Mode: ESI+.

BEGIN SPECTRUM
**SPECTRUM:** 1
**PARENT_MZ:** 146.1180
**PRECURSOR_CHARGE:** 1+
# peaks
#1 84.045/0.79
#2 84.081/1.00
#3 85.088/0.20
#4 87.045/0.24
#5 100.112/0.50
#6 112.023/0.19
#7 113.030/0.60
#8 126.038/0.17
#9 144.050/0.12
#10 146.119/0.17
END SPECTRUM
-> Composition C7H16NO2+; not identified further. Confidence 1.00. It comes off at 14 s.
Assigned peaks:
- 146.119 precursor
- 100.112 C6H14N+
- 87.045 C4H7O2+
- 84.081 C5H10N+
- 84.045 C4H6NO+

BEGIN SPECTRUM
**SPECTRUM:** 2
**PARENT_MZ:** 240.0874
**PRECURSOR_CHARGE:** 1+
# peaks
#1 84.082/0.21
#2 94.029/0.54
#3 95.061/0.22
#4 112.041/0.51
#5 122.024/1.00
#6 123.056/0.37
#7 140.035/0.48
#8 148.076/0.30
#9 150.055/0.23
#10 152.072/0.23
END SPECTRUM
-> Composition C11H14NO5+; not identified further. Confidence 0.94. It comes off at 21 s.
Assigned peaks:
- 152.072 C8H10NO2+
- 150.055 C8H8NO2+
- 148.076 C9H10NO+
- 140.035 C6H6NO3+
- 122.024 C6H4NO2+
- 112.041 C5H6NO2+
- 94.029 C5H4NO+
- 84.082 C5H10N+

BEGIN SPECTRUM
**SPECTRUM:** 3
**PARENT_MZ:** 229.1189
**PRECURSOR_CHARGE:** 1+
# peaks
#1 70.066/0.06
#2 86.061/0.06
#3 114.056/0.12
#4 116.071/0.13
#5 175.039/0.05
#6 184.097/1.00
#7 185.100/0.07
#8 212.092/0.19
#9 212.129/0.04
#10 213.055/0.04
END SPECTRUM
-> Likely formula C10H16N2O4 ([M+H]+, ion C10H17N2O4+). Class: Carboxylic acids and derivatives. Confidence 0.92. It comes off at 34 s.
Assigned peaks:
- 212.092 C10H14NO4+
- 184.097 C9H14NO3+
- 116.071 C5H10NO2+
- 114.056 C5H8NO2+
- 86.061 C4H8NO+
- 70.066 C4H8N+
Ranked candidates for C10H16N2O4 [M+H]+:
- NC(=O)CCCC(=O)N1CCCC1C(=O)O (in silico) 0.22
- CC(CC(N)=O)C(=O)N1CCCC1C(=O)O 0.04
- none of these 0.74

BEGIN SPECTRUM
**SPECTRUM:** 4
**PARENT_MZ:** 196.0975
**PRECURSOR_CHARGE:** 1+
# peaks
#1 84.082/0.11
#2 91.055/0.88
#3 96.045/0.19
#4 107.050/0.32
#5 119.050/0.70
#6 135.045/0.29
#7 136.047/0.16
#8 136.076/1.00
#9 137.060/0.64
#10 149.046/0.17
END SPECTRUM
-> [M+H]+ of C10H13NO3. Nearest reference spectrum Tyrosine methyl ester, COC(=O)C(N)Cc1ccc(O)cc1; the fit is partial, so an isomer is as likely. (Organic acids and derivatives > Carboxylic acids and derivatives). It comes off at 37 s.
Assigned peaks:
- 137.060 C8H9O2+
- 136.076 C8H10NO+
- 119.050 C8H7O+
- 107.050 C7H7O+
- 91.055 C7H7+

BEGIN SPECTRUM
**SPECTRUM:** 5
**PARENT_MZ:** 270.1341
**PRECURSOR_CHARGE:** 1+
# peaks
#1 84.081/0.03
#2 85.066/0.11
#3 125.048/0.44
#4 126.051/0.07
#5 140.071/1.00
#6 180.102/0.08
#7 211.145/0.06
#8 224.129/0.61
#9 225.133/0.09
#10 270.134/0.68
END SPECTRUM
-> Ion formula probably C13H20NO5+. Confidence 0.53. It comes off at 48 s.
Assigned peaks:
- 270.134 precursor
- 224.129 C12H18NO3+
- 180.102 C10H14NO2+
- 140.071 C7H10NO2+
- 125.048 C6H7NO2+•
- 85.066 C5H9O+

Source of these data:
Organism: Mus musculus
MS platform: maXis
Sample metadata: material: feces; method: C18 reverse phase, positive ESI, Bruker maXis Impact; treatment: Salmonella infection; sex: male; time: day 10; extract: 50% methanol; health: healthy
Dataset: SEED - Mouse Fecal Samples
Tags: mouse, fecal, CMI, SEED
